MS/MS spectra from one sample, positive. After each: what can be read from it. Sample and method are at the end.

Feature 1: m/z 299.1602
strong (>30%): 299.1604 [C14H23N2O5+ (precursor)]
medium (5-30%): 253.1195 [C12H17N2O4+] 255.0975 [C11H15N2O5+] 281.1115 282.0969 284.1365
weak (<5%): 119.0859 [C9H11+] 124.0762 [C7H10NO+] 138.0549 [C7H8NO2+] 147.0813 [C10H11O+] 165.0907 [C10H13O2+] 175.0755 [C11H11O2+] 185.0924 [C8H13N2O3+] 189.0898 191.0700 [C11H11O3+] 192.1025 [C11H14NO2+] 194.0815 [C10H12NO3+] 217.0858 [C13H13O3+] 225.1230 235.0971 [C13H15O4+] 236.0910 239.1041 [C11H15N2O4+] 253.1538 254.0992 263.0943 264.0871 276.1395 281.1505 [C14H21N2O4+]
Assignment: The ion is C14H23N2O5+. Elutes at 131 s.

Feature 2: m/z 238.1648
strong (>30%): 89.0603 [C4H9O2+] 133.0861 221.1385 [C10H21O5+]
medium (5-30%): 127.0393 [C6H7O3+] 220.0607 220.0961
weak (<5%): 87.0446 157.0498 178.0858 192.1016 206.0811 220.1342 238.1627
Assignment: The ion is C10H24NO5+. Class: Organooxygen compounds. Elutes at 187 s.

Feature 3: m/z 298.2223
strong (>30%): 87.0447 [C4H7O2+] 89.0603 [C4H9O2+] 103.0758 [C5H11O2+] 133.0861 253.1648 [C11H25O6+] 280.1190
medium (5-30%): 117.0549 [C5H9O3+] 147.1018 [C7H15O3+] 192.1015 195.1230 [C8H19O5+] 216.1016 217.0871 220.0962 234.0764 234.1124 235.0952 236.0919 236.1284 238.1073 252.0872 252.1224 262.1084 263.0901 263.1284 280.0828 280.1551 281.1069 281.1475
Assignment: C13H32NO6+; most likely C13H28O6 as [M+NH4]+. No structure assigned. Elutes at 198 s.

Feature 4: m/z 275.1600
strong (>30%): 86.0970 [C5H12N+] 146.1177 [C7H16NO2+]
medium (5-30%): 84.0450 [C4H6NO+] 130.0501 [C5H8NO3+] 198.1124 [C10H16NO3+] 212.1281 [C11H18NO3+] 258.1343 [C12H20NO5+]
weak (<5%): 169.0860 [C9H13O3+] 184.1335 [C10H18NO2+] 243.1122 257.1279 258.1111 275.1608 [C12H23N2O5+ (precursor)]
Assignment: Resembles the [M+H]+ spectrum of gamma-Glutamylleucine (CC(C)CC(N=C(O)CCC(N)C(=O)O)C(=O)O, m/z 261.1445); the precursor differs by +CH2. That gives C12H22N2O5 ([M+H]+). Most simply one more CH2 (methylated form or homolog), position undetermined. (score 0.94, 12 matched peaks). Elutes at 228 s.

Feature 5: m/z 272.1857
strong (>30%): 166.1228 [C10H16NO+] 222.1490 [C13H20NO2+] 240.1595 [C13H22NO3+]
medium (5-30%): 148.1123 [C10H14N+] 272.1872 [C14H26NO4+ (precursor)]
weak (<5%): 102.0554 122.0967 123.0807 156.1019 191.1068 196.1330 198.1490 [C11H20NO2+] 219.1017 237.1120 255.1218
Assignment: C14H26NO4+; most likely C14H25NO4 as [M+H]+. No structure assigned. Elutes at 234 s.

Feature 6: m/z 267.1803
strong (>30%): 89.0603 [C4H9O2+] 117.0913 [C6H13O2+] 133.0861 249.1224
medium (5-30%): 91.0547 [C7H7+] 105.0704 [C8H9+] 107.0860 [C8H11+] 119.0859 [C9H11+] 121.1014 [C9H13+] 133.1009 145.1013 147.0804 154.0865 161.0962 161.1175 [C8H17O3+] 175.0757 175.1114 189.0905 203.1051 204.1020 221.0795 221.1315 222.1124 231.1029 232.0968 235.1095 249.1593 250.1073
Assignment: C12H27O6+; most likely C12H26O6 as [M+H]+. No structure assigned. Class: Organooxygen compounds. Elutes at 236 s.
Possible structures for C12H26O6 [M+H]+ (probability): 3,6,9,12,15-Pentaoxaheptadecan-1-ol, CCOCCOCCOCCOCCOCCO 0.16 | not listed 0.84

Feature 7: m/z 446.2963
strong (>30%): 89.0603 [C4H9O2+] 103.0759 [C5H11O2+] 133.0861 147.1017 [C7H15O3+]
medium (5-30%): 87.0446 [C4H7O2+] 109.0653 [C7H9O+] 177.1124 [C8H17O4+] 277.1072 301.1430 305.1020 319.1175 329.1382 333.0966 333.1330 337.1277 347.1120 347.1488 351.1066 351.1438 365.1219 365.1602 375.1465 383.1294 393.1156 393.1540 411.1196 411.1668 429.2691
Assignment: C19H44NO10+; most likely C19H40O10 as [M+NH4]+. No structure assigned. Class: Organooxygen compounds. Elutes at 264 s.
Possible structures for C19H40O10 [M+NH4]+ (probability): nonaethylene glycol monomethyl ether, COCCOCCOCCOCCOCCOCCOCCOCCOCCO 0.25 | not listed 0.75

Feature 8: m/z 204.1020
strong (>30%): 130.0654 [C9H8N+] 204.1020 [C12H14NO2+ (precursor)]
medium (5-30%): 75.0448 [C3H7O2+]
weak (<5%): 158.0600
Assignment: The ion is C12H14NO2+. Elutes at 266 s.

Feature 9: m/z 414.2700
strong (>30%): 89.0603 [C4H9O2+] 133.0861 414.2722 [C18H40NO9+ (precursor)]
medium (5-30%): 87.0447 [C4H7O2+] 131.0706 [C6H11O3+] 177.1123 [C8H17O4+] 273.1133 287.1288 301.1084 315.1238 319.1190 333.1346 333.1715 337.1299 343.1187 351.1458 361.1297 361.1671 379.1408 379.1781 397.1498
weak (<5%): 229.1222 245.1176 269.1187 297.1136 305.1401 315.1606 343.1560
Assignment: C18H40NO9+; most likely C18H36O9 as [M+NH4]+. No structure assigned. Elutes at 271 s.
Possible structures for C18H36O9 [M+NH4]+ (probability): C=COCCOCCOCCOCCOCCOCCOCCOCCO 0.27 | not listed 0.73

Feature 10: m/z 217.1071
strong (>30%): 111.0445 [C6H7O2+] 155.0703 [C8H11O3+] 173.0810 [C8H13O4+] 217.1089 [C10H17O5+ (precursor)]
medium (5-30%): 83.0498 [C5H7O+] 89.0603 [C4H9O2+] 101.0602 [C5H9O2+] 125.0601 [C7H9O2+] 129.0548 [C6H9O3+] 139.0754 [C8H11O2+] 157.1008 171.1168 198.9503 199.0965 [C10H15O4+]
weak (<5%): 83.0862 [C6H11+] 85.0654 93.0706 97.0655 98.0685 111.0808 127.0756 [C7H11O2+] 131.0860 142.0585 143.0855 145.1012 167.0708 189.1276 199.1130
Assignment: The ion is C10H17O5+. Elutes at 278 s.

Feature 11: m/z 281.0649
strong (>30%): 221.9914 [C10H9BrN+] 222.1489
medium (5-30%): 81.0705 [C6H9+] 84.0814 [C5H10N+] 143.0732 [C10H9N+•] 175.1118 217.1225 235.1326 263.1276 264.1594 266.0237 281.0676 [C13H18BrN2+ (precursor)]
weak (<5%): 107.0858 109.0652 119.0857 123.1172 [C9H15+] 133.1013 135.0806 147.0806 147.1168 157.1012 161.0960 175.0755 189.0910 189.1273 203.1063 221.1156 245.1169
Assignment: The ion is C13H18BrN2+. Elutes at 327 s.

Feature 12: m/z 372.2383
strong (>30%): 81.0705 [C6H9+] 91.0548 [C7H7+] 93.0705 [C7H9+] 95.0497 [C6H7O+] 99.0445 [C5H7O2+] 105.0703 [C8H9+] 119.0858 [C9H11+] 121.1014 [C9H13+] 131.0855 [C10H11+] 133.1013 147.0806 [C10H11O+] 147.1169 [C11H15+] 157.1013 [C12H13+] 161.0961 [C11H13O+] 175.1121 [C12H15O+] 227.1435 [C16H19O+] 245.1537 [C16H21O2+] 267.1590 [C15H23O4+] 309.1700 [C17H25O5+] 319.1540 323.1493 337.1646 337.2016 [C19H29O5+]
medium (5-30%): 129.0550 [C6H9O3+] 145.1014 277.1440 [C16H21O4+] 291.1594 [C17H23O4+] 319.1904 [C19H27O4+]
Assignment: C19H34NO6+; most likely C19H30O6 as [M+NH4]+. No structure assigned. Elutes at 433 s.

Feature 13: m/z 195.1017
strong (>30%): 135.0806 [C9H11O+] 149.0962 [C10H13O+] 177.0911 [C11H13O2+] 195.1017 [C11H15O3+ (precursor)]
medium (5-30%): 79.0549 [C6H7+] 91.0548 [C7H7+] 93.0705 [C7H9+] 107.0860 [C8H11+] 109.0652 [C7H9O+] 117.0702 [C9H9+] 119.0858 [C9H11+] 121.0651 [C8H9O+] 121.1015 [C9H13+] 137.0598 153.0910 [C9H13O2+] 155.0704 159.0805 [C11H11O+] 162.0676 163.0754 167.1068 [C10H15O2+]
weak (<5%): 105.0703 [C8H9+] 107.0496 [C7H7O+] 125.0599 134.0729 144.0572 145.0648 152.0832 153.0550
Assignment: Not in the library, but it fragments like Terrecyclic Acid (C=C1C(=O)CC2C3CCC(C(=O)O)C12CC3(C)C) offset by -54.0470 = -C4H6. That gives C11H14O3 ([M+H]+). Treat the relationship as a lead only. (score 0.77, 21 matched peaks). Elutes at 473 s.

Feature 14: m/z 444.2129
strong (>30%): 234.1125 [C13H16NO3+]
medium (5-30%): 135.0805 [C9H11O+] 161.0961 [C11H13O+] 173.0962 [C12H13O+] 406.2954 427.1865 [C23H27N2O6+]
weak (<5%): 100.0397 145.1013 147.0805 [C10H11O+]
Assignment: The ion is C23H30N3O6+. Class: Benzene and substituted derivatives. Elutes at 486 s.

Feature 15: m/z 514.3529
strong (>30%): 166.1228 [C10H16NO+] 240.1595 [C13H22NO3+] 514.3536 [C31H48NO5+ (precursor)]
medium (5-30%): 168.1384 [C10H18NO+] 184.1334 [C10H18NO2+] 189.1274 [C13H17O+] 222.1490 [C13H20NO2+] 242.1752 [C13H24NO3+] 275.2004 [C18H27O2+]
weak (<5%): 81.0707 93.0704 95.0495 95.0859 107.0856 109.0649 119.0861 121.1012 127.0393 133.1011 161.1325 184.0731 257.1901 273.1843 496.3433 [C31H46NO4+]
Assignment: Ion formula probably C31H48NO5+. Elutes at 488 s.

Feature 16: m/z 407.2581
strong (>30%): 407.2575 [C27H35O3+ (precursor)]
medium (5-30%): 81.0705 [C6H9+] 91.0548 [C7H7+] 93.0704 [C7H9+] 95.0496 [C6H7O+] 105.0703 [C8H9+] 107.0859 [C8H11+] 119.0858 [C9H11+] 121.0652 [C8H9O+] 121.1015 [C9H13+] 123.0808 [C8H11O+] 131.0856 [C10H11+] 133.1014 135.0805 [C9H11O+] 143.0856 [C11H11+] 145.1013 147.0805 [C10H11O+] 151.0755 [C9H11O2+] 157.1013 [C12H13+] 159.1170 [C12H15+] 161.0960 [C11H13O+] 165.0912 [C10H13O2+] 171.1169 [C13H15+] 199.1117 [C14H15O+] 203.1430 [C14H19O+] 209.1329 [C16H17+] 221.1536 [C14H21O2+] 343.2318
Assignment: Ion formula probably C27H35O3+. Elutes at 495 s.

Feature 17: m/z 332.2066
strong (>30%): 85.0654 [C5H9O+] 121.1014 [C9H13+] 161.1326 [C12H17+] 177.1275 [C12H17O+] 205.1225 [C13H17O2+] 223.1328 [C13H19O3+] 248.1647 [C15H22NO2+]
medium (5-30%): 81.0706 [C6H9+] 93.0704 [C7H9+] 95.0860 [C7H11+] 105.0703 [C8H9+] 107.0863 [C8H11+] 109.0649 [C7H9O+] 119.0857 [C9H11+] 123.0443 [C7H7O2+] 124.0476 129.0549 [C6H9O3+] 137.0598 [C8H9O2+] 145.1013 159.1170 [C12H15+] 167.0704 [C9H11O3+] 187.1112 230.1539 [C15H20NO+] 269.1549 283.1541 [C15H23O5+] 314.1776 314.2130 315.1602
Assignment: The ion is C16H30NO6+. Elutes at 500 s.

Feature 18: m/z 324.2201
strong (>30%): 124.0066 [C2H6NO3S+] 306.2097 [C15H32NO3S+]
medium (5-30%): 81.0705 [C6H9+] 95.0861 [C7H11+] 105.9962 [C2H4NO2S+] 109.1016 [C8H13+] 121.1016 [C9H13+] 123.1170 [C9H15+] 215.1080 224.2374 [C15H30N+] 233.1536 261.1861 271.1691 289.1795 307.1535 307.1901 324.2202 [C15H34NO4S+ (precursor)]
weak (<5%): 83.0861 [C6H11+] 93.0706 [C7H9+] 97.1017 [C7H13+] 107.0857 119.0858 145.1011 215.1429 231.1384 243.1741 247.1334 247.1690
Assignment: C15H34NO4S+; most likely C15H33NO4S as [M+H]+. No structure assigned. Class: Organic sulfonic acids and derivatives. Elutes at 536 s.
Possible structures for C15H33NO4S [M+H]+ (probability): CCCCCCCCCCCCC(O)C(N)CS(=O)(=O)O (in silico) 0.13 | CC(C)CCCCCCCCCC(O)C(N)CS(=O)(=O)O (in silico) 0.03 | not listed 0.84

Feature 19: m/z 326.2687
strong (>30%): 81.0705 [C6H9+] 95.0861 [C7H11+] 107.0860 [C8H11+] 308.2583
medium (5-30%): 79.0548 [C6H7+] 82.0658 [C5H8N+] 91.0549 [C7H7+] 93.0704 [C7H9+] 95.0498 [C6H7O+] 105.0704 [C8H9+] 109.1019 [C8H13+] 119.0860 [C9H11+] 121.1014 [C9H13+] 129.0915 [C7H13O2+] 135.0805 [C9H11O+] 135.1171 [C10H15+] 145.1018 149.1333 [C11H17+] 175.1121 [C12H15O+] 181.1592 [C12H21O+] 231.1380 249.1483 263.1645 273.1857 277.1432 291.1595 291.1958 309.1697
Assignment: The ion is C19H36NO3+. Elutes at 537 s.

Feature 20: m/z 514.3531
strong (>30%): 166.1228 [C10H16NO+] 240.1595 [C13H22NO3+] 514.3533 [C31H48NO5+ (precursor)]
weak (<5%): 81.0705 93.0703 107.0861 147.1169 308.2220
Assignment: Ion formula probably C31H48NO5+. Elutes at 539 s.

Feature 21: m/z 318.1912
strong (>30%): 195.1017 237.1122 [C13H17O4+] 269.1385 [C14H21O5+]
medium (5-30%): 85.0654 [C5H9O+] 95.0859 [C7H11+] 107.0860 [C8H11+] 149.0962 [C10H13O+] 167.1068 [C10H15O2+] 177.0914 209.1171 [C12H17O3+] 262.1438
weak (<5%): 81.0706 [C6H9+] 93.0703 115.0392 119.0861 121.1014 [C9H13+] 133.1011 135.0811 139.1118 154.1229 159.1175 205.0863 [C12H13O3+] 282.2903 283.1330 300.1660 300.1991 301.1433 301.1804
Assignment: C15H28NO6+; most likely C15H24O6 as [M+NH4]+. No structure assigned. Elutes at 541 s.

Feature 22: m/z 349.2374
strong (>30%): 81.0705 [C6H9+] 91.0548 [C7H7+] 93.0704 [C7H9+] 95.0861 [C7H11+] 105.0703 [C8H9+] 107.0860 [C8H11+] 117.0702 [C9H9+] 119.0858 [C9H11+] 121.1014 [C9H13+] 131.0857 [C10H11+] 133.1014 145.1013 159.1169 [C12H15+] 173.1326 [C13H17+] 175.1482 [C13H19+] 183.1171 215.1796 [C16H23+] 229.1952 [C17H25+] 239.1796 257.1906
medium (5-30%): 79.0549 [C6H7+] 157.1013 [C12H13+] 161.1326 [C12H17+] 169.1013 171.1169 [C13H15+] 213.1640 [C16H21+] 303.1955 349.2365 [C21H33O4+ (precursor)]
Assignment: Level 3: related to the [M+H]+ ion of Dihydrotestosterone, CC12CCC3C(CCC4CC(=O)CCC43C)C1CCC2O, with +C2H2O2 (+58.0055 Da). Formula C21H32O4, [M+H]+. The scaffold is a hypothesis. Elutes at 557 s.

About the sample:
Source given for the study: environmental samples
MS platform: Q Exactive
Preparation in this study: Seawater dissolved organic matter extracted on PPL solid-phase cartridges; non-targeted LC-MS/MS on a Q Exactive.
Extract: PPL solid-phase extraction
Material: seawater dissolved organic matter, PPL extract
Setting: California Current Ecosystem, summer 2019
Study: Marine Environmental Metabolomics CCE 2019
Tags: Metabolomics, Dissolved Organic Matter, DOM, Environmental Metabolomics, California Current Ecosystem
MassIVE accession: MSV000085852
